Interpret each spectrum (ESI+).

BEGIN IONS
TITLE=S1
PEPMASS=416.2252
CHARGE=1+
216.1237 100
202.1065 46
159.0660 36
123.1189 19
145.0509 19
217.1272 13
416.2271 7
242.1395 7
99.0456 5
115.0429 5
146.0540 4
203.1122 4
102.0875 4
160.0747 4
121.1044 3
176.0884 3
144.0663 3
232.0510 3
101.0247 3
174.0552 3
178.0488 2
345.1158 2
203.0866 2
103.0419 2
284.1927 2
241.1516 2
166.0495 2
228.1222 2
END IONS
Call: C20H34NO8+; most likely C20H33NO8 as [M+H]+. No structure assigned. Eluted at 2.8 min.
Ranked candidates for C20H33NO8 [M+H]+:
COC(=O)CCC(=O)OCCN1C(C)(C)CC(OC(=O)CCC(=O)O)CC1(C)C (in silico): 17%
not listed: 83%
Assigned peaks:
145.0509: C6H9O4+
159.0660: C7H11O4+
216.1237: C10H18NO4+
242.1395: C12H20NO4+ loss of C8H14O4
416.2271: C20H34NO8+ precursor

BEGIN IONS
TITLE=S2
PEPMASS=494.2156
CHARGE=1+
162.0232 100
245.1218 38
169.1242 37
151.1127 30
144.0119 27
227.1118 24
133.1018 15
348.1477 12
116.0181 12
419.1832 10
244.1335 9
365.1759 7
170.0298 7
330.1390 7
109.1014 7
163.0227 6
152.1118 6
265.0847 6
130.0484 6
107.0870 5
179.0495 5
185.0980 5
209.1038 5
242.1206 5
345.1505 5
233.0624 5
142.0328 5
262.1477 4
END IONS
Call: C20H36N3O9S+; most likely C20H35N3O9S as [M+H]+. No structure assigned. Class: Carboxylic acids and derivatives. Eluted at 2.9 min.
Ranked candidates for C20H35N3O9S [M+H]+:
NC(CCC(=O)NC(CSC(CCCCCCCO)CC(=O)O)C(=O)NCC(=O)O)C(=O)O (in silico): 18%
not listed: 82%
Assigned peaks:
107.0870: C8H11+
109.1014: C8H13+
116.0181: C4H6NOS+
133.1018: C10H13+
142.0328: C6H8NOS+
144.0119: C5H6NO2S+
151.1127: C10H15O+
162.0232: C5H8NO3S+
163.0227: C9H7OS+
169.1242: C10H17O2+
170.0298: C3H8NO7+
185.0980: C13H13O+
209.1038: C8H17O6+
227.1118: C12H19O2S+
233.0624: C4H13N2O9+
242.1206: C12H20NO2S+
244.1335: C15H18NO2+
245.1218: C12H21O3S+
262.1477: C12H24NO3S+
330.1390: C15H24NO5S+ loss of C5H12N2O4
345.1505: C15H25N2O5S+ loss of C5H11NO4
365.1759: C15H29N2O6S+ loss of C5H7NO3

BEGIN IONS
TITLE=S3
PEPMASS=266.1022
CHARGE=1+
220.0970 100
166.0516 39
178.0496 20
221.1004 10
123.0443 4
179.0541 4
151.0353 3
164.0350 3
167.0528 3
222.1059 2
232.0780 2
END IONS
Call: C13H16NO5+; most likely C13H15NO5 as [M+H]+. No structure assigned. Class: Carboxylic acids and derivatives. Eluted at 3.1 min.
Ranked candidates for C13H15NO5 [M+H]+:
CC(C)C(C(=O)O)N1Cc2c(O)cc(O)cc2C1=O (in silico): 13%
Meyeroguilline A, O=C(O)CCCCN1Cc2c(O)cc(O)cc2C1=O: 5%
CCCC(C(=O)O)N1Cc2c(O)cc(O)cc2C1=O (in silico): 4%
not listed: 78%
Assigned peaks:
123.0443: C7H7O2+ loss of C6H9NO3
166.0516: C8H8NO3+ loss of C5H8O2
178.0496: C9H8NO3+ loss of C4H8O2
220.0970: C12H14NO3+ loss of CH2O2

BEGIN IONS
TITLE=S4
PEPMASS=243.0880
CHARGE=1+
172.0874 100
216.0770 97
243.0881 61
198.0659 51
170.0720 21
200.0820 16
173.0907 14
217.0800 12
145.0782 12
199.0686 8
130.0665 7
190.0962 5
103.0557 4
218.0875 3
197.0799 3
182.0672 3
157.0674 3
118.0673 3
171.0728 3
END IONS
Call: C12H10N4O2, seen as [M+H]+. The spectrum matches lumichrome, Cc1cc2nc3nc(O)nc(O)c3nc2cc1C (MSI level 2). Stereochemistry is not determined. Class: Organoheterocyclic compounds / Pteridines and derivatives. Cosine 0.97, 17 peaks. Eluted at 3.3 min.
Assigned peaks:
103.0557: C8H7+ loss of C4H4N4O2
130.0665: C9H8N+ loss of C3H3N3O2
170.0720: C10H8N3+ loss of C2H3NO2
172.0874: C10H10N3+ loss of C2HNO2
198.0659: C11H8N3O+ loss of CH3NO
200.0820: C11H10N3O+ loss of HNCO
216.0770: C11H10N3O2+ loss of HCN
243.0881: C12H11N4O2+ precursor

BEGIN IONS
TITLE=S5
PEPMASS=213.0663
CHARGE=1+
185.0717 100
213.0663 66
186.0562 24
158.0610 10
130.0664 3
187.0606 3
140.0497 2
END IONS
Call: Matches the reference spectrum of 2-Amino-3H-phenoxazin-3-one. Formula C12H8N2O2, ion [M+H]+, structure c12ccccc1nc1cc(N)c(=O)cc-1o2. Regioisomers cannot be ruled out by MS2. (Organoheterocyclic compounds / Benzoxazines). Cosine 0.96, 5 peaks. Eluted at 3.9 min.
Assigned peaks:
130.0664: C9H8N+ loss of C3HNO2
140.0497: C10H6N+ loss of C2H3NO2
158.0610: C10H8NO+ loss of C2HNO
185.0717: C11H9N2O+ loss of CO
186.0562: C11H8NO2+ loss of HCN
213.0663: C12H9N2O2+ precursor

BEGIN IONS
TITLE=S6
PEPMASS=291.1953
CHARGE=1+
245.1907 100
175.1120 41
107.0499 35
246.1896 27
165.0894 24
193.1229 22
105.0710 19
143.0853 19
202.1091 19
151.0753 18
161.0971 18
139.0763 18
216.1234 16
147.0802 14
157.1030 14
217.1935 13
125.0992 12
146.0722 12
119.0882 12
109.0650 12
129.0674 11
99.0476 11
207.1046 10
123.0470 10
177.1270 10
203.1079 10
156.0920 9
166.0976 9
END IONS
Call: Composition C18H27O3+; not identified further. Eluted at 5.5 min.
Assigned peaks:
105.0710: C8H9+ loss of C10H18O3
107.0499: C7H7O+ loss of C11H20O2
109.0650: C7H9O+ loss of C11H18O2
139.0763: C8H11O2+ loss of C10H16O
143.0853: C11H11+ loss of C7H16O3
146.0722: C10H10O+•
147.0802: C10H11O+ loss of C8H16O2
151.0753: C9H11O2+ loss of C9H16O
157.1030: C12H13+ loss of C6H14O3
161.0971: C11H13O+ loss of C7H14O2
175.1120: C12H15O+ loss of C6H12O2
177.1270: C12H17O+ loss of C6H10O2
193.1229: C12H17O2+ loss of C6H10O
203.1079: C13H15O2+ loss of C5H12O
245.1907: C17H25O+ loss of CH2O2

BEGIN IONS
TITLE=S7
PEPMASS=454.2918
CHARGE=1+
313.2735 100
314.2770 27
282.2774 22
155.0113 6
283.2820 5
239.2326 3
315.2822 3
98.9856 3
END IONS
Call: Fragments are those of a lysophosphatidylethanolamine. Mass fits LPE 16:0, C21H44NO7P, as [M+H]+. Branching and the place of the chain on the backbone are not determined. Eluted at 6.0 min.
Assigned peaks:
155.0113: C3H8O5P+
313.2735: C19H37O3+ loss of C2H8NO4P

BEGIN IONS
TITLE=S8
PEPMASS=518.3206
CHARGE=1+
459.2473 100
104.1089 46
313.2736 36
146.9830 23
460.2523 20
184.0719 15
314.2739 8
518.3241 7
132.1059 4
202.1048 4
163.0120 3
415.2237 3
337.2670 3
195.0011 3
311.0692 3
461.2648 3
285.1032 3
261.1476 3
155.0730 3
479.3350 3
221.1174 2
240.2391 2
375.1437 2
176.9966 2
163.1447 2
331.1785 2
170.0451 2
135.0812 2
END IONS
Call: [M+Na]+ of LPC 16:0, C24H50NO7P. Eluted at 6.0 min.
Assigned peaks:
146.9830: C2H5NaO4P+
313.2736: C19H37O3+
459.2473: C21H41NaO7P+ loss of C3H9N
518.3241: C24H50NNaO7P+ precursor

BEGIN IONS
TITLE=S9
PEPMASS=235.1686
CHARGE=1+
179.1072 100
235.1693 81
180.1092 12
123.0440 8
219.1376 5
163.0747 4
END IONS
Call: C15H22O2, seen as [M+H]+; assigned to 3,5-Ditert-butyl-4-hydroxybenzaldehyde, CC(C)(C)c1cc(C=O)cc(C(C)(C)C)c1O. Eluted at 6.0 min.
Ranked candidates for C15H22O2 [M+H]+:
3,5-Ditert-butyl-4-hydroxybenzaldehyde, CC(C)(C)c1cc(C=O)cc(C(C)(C)C)c1O: 91%
3,5-Di-tert-butylsalicylaldehyde, CC(C)(C)c1cc(C=O)c(O)c(C(C)(C)C)c1: 5%
not listed: 4%
Assigned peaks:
123.0440: C7H7O2+ loss of C8H16
179.1072: C11H15O2+ (piece *c1cc(C=O)cc(C(C)(C)C)c1O)
219.1376: C14H19O2+ loss of CH4

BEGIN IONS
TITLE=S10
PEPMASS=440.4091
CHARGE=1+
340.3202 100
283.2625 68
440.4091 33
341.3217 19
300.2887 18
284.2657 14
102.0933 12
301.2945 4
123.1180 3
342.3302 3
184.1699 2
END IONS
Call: C27H54NO3+; most likely C27H53NO3 as [M+H]+. No structure assigned. Eluted at 6.7 min.
Ranked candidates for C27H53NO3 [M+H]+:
CCCCCCCCCCCCCCCC(=O)OCCN1C(C)(C)CC(O)CC1(C)C (in silico): 20%
not listed: 80%
Assigned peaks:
283.2625: C18H35O2+ loss of C9H19NO
340.3202: C21H42NO2+ loss of C6H12O
440.4091: C27H54NO3+ precursor

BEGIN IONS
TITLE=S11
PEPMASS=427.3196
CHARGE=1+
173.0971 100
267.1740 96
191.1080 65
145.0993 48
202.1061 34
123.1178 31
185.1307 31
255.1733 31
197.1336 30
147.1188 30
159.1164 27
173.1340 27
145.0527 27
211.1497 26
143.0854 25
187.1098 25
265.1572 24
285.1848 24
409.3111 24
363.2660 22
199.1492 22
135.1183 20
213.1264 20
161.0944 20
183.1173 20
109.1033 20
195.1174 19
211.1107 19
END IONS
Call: Composition C28H43O3+; not identified further. Class: Steroids and steroid derivatives. Eluted at 7.1 min.
Assigned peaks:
123.1178: C9H15+
135.1183: C10H15+
143.0854: C11H11+
159.1164: C12H15+
173.0971: C12H13O+
173.1340: C13H17+
183.1173: C14H15+
191.1080: C12H15O2+
195.1174: C15H15+
197.1336: C15H17+
199.1492: C15H19+
211.1497: C16H19+
267.1740: C19H23O+ loss of C9H20O2
285.1848: C19H25O2+ loss of C9H18O
409.3111: C28H41O2+ loss of H2O

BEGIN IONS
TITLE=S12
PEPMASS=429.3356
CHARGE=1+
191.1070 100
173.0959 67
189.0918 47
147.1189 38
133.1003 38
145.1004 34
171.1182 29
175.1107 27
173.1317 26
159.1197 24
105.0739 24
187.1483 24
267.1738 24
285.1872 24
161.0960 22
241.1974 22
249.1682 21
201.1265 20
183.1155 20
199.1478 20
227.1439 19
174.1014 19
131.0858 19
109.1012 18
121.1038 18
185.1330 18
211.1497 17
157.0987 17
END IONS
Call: Composition C28H45O3+; not identified further. Eluted at 7.5 min.
Ranked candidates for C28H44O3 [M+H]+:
Ergosterol peroxide, CC(C)C(C)C=CC(C)C1CCC2C1(C)CCC1C23C=CC2(CC(O)CCC12C)OO3: 6%
3beta,5alpha-dihydroxyergosta-7,22-dien-6-one, CC(C)C(C)C=CC(C)C1CCC2C3=CC(=O)C4(O)CC(O)CCC4(C)C3CCC21C: 6%
not listed: 88%
Assigned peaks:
109.1012: C8H13+
131.0858: C10H11+
161.0960: C11H13O+
171.1182: C13H15+
173.0959: C12H13O+
185.1330: C14H17+
187.1483: C14H19+
189.0918: C12H13O2+
191.1070: C12H15O2+
199.1478: C15H19+
211.1497: C16H19+
227.1439: C16H19O+
241.1974: C18H25+ loss of C10H20O3
285.1872: C19H25O2+ loss of C9H20O

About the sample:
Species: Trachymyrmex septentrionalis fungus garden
MS platform: maXis
Method: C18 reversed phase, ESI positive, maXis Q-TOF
Extract: dichloromethane:methanol 2:1
Material: ant trash material
Project: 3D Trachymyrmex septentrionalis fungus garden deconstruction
Keywords: Trachymyrmex septentrionalis, Fungus garden
